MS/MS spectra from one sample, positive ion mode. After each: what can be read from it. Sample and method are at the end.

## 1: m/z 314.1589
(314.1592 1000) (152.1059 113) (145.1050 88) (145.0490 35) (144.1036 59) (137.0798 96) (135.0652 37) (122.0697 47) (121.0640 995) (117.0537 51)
Likely formula C15H23NO6 ([M+H]+, ion C15H24NO6+). Confidence 0.95. tR 19 s.
Annotated peaks: 314.1592 precursor; 152.1059 C9H14NO+; 137.0798 C5H13O4+; 121.0640 C8H9O+; 117.0537 C5H9O3+
Possible structures for C15H23NO6 [M+H]+ (probability): CNCCc1ccc(OC2OC(CO)C(O)C(O)C2O)cc1 (in silico) 0.23; other 0.77

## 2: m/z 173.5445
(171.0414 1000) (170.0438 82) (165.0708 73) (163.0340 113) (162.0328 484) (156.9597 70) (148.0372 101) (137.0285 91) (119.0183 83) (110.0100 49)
No annotation. tR 38 s.

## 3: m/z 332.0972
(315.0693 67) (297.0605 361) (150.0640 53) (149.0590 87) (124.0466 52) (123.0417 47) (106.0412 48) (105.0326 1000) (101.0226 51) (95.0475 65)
Likely formula C13H14O9 ([M+NH4]+, ion C13H18NO9+). Confidence 0.94. tR 73 s.
Annotated peaks: 315.0693 C13H15O9+; 297.0605 C13H13O8+; 149.0590 C9H9O2+; 105.0326 C7H5O+; 101.0226 C4H5O3+
Possible structures for C13H14O9 [M+NH4]+ (probability): 2-benzoyloxy-3,4,5-trihydroxyhexanedioic acid, O=C(OC(C(=O)O)C(O)C(O)C(O)C(=O)O)c1ccccc1 0.50; O=C(OC(C(O)C(=O)O)C(O)C(O)C(=O)O)c1ccccc1 (in silico) 0.04; other 0.46

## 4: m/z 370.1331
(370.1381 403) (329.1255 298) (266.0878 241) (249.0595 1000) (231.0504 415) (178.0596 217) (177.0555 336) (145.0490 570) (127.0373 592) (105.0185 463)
Composition C13H24NO11+; not identified further. Confidence 0.98. tR 88 s.
Annotated peaks: 370.1381 precursor; 266.0878 C9H16NO8+; 249.0595 C9H13O8+; 177.0555 C10H9O3+; 145.0490 C6H9O4+; 105.0185 C3H5O4+

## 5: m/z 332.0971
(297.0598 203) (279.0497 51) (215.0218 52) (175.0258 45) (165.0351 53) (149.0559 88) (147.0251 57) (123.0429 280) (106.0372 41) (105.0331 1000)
Likely formula C13H14O9 ([M+NH4]+, ion C13H18NO9+). Confidence 0.95. tR 106 s.
Annotated peaks: 297.0598 C13H13O8+; 279.0497 C13H11O7+; 123.0429 C7H7O2+; 105.0331 C7H5O+
Possible structures for C13H14O9 [M+NH4]+ (probability): 2-benzoyloxy-3,4,5-trihydroxyhexanedioic acid, O=C(OC(C(=O)O)C(O)C(O)C(O)C(=O)O)c1ccccc1 0.50; O=C(OC(C(O)C(=O)O)C(O)C(O)C(=O)O)c1ccccc1 (in silico) 0.04; other 0.46

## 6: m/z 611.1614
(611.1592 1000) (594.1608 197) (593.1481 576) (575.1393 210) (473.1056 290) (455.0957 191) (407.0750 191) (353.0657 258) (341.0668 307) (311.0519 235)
Composition C27H31O16+; not identified further. Confidence 1.00. tR 115 s.
Annotated peaks: 611.1592 precursor; 593.1481 C27H29O15+; 575.1393 C27H27O14+; 473.1056 C23H21O11+; 353.0657 C19H13O7+; 341.0668 C18H13O7+; 311.0519 C17H11O6+

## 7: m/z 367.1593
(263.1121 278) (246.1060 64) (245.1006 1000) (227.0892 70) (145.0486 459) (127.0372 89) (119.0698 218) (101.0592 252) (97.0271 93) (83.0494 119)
Likely formula C15H26O10 ([M+H]+, ion C15H27O10+). Confidence 0.97. tR 116 s.
Annotated peaks: 263.1121 C11H19O7+; 245.1006 C11H17O6+; 145.0486 C6H9O4+; 119.0698 C5H11O3+; 101.0592 C5H9O2+; 97.0271 C5H5O2+; 83.0494 C5H7O+

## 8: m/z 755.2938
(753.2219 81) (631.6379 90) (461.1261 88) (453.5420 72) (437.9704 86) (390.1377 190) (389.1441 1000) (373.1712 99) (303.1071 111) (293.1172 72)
Likely formula C15H26O10 ([2M+Na]+, ion C30H52NaO20+). Class: Saccharolipids. Another ion of the same compound would help confirm this. Confidence 0.91. tR 116 s.
Annotated peaks: 461.1261 C17H26NaO13+; 373.1712 C14H29O11+; 293.1172 C19H17O3+

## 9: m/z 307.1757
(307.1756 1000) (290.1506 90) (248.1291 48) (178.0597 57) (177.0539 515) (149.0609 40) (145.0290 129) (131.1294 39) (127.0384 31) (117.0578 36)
Likely formula C15H22N4O3 ([M+H]+, ion C15H23N4O3+). Class: Cinnamic acids and derivatives. Confidence 0.98. tR 119 s.
Annotated peaks: 290.1506 C15H20N3O3+; 248.1291 C14H18NO3+; 177.0539 C10H9O3+; 149.0609 C9H9O2+; 145.0290 C9H5O2+; 131.1294 C5H15N4+; 127.0384 C6H7O3+
Possible structures for C15H22N4O3 [M+H]+ (probability): Feruloyl agmatine, COc1cc(C=CC(=O)NCCCCNC(=N)N)ccc1O 0.43; other 0.57

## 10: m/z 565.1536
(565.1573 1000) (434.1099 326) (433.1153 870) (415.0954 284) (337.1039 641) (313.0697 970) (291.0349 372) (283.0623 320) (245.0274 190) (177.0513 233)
Composition C26H29O14+; not identified further. Confidence 0.99. tR 120 s.
Annotated peaks: 565.1573 precursor; 433.1153 C21H21O10+; 337.1039 C20H17O5+; 313.0697 C17H13O6+; 291.0349 C10H11O10+; 245.0274 C9H9O8+

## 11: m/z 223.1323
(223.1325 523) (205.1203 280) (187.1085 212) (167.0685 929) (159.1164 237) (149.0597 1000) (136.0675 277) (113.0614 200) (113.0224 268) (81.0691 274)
Composition C13H19O3+; not identified further. Confidence 0.97. tR 125 s.
Annotated peaks: 223.1325 precursor; 205.1203 C13H17O2+; 159.1164 C12H15+; 149.0597 C9H9O2+; 113.0224 C5H5O3+; 81.0691 C6H9+

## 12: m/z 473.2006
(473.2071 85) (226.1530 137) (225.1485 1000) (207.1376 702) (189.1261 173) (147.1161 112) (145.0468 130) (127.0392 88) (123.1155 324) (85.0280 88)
Composition C22H33O11+; not identified further. Confidence 0.99. tR 144 s.
Annotated peaks: 225.1485 C13H21O3+; 207.1376 C13H19O2+; 189.1261 C13H17O+; 147.1161 C11H15+; 127.0392 C6H7O3+; 123.1155 C9H15+; 85.0280 C4H5O2+

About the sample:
Organism or sample type: Citrus sinensis
Instrument: maXis 4G
Preparation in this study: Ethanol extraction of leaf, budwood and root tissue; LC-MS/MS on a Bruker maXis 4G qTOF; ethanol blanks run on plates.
Sample: material: Leaf; strain: Hamlin scion; health: Survivor; setting: orchard grove; disease rating: 2; extract: ethanol; genotype: rootstock Swingle
Dataset: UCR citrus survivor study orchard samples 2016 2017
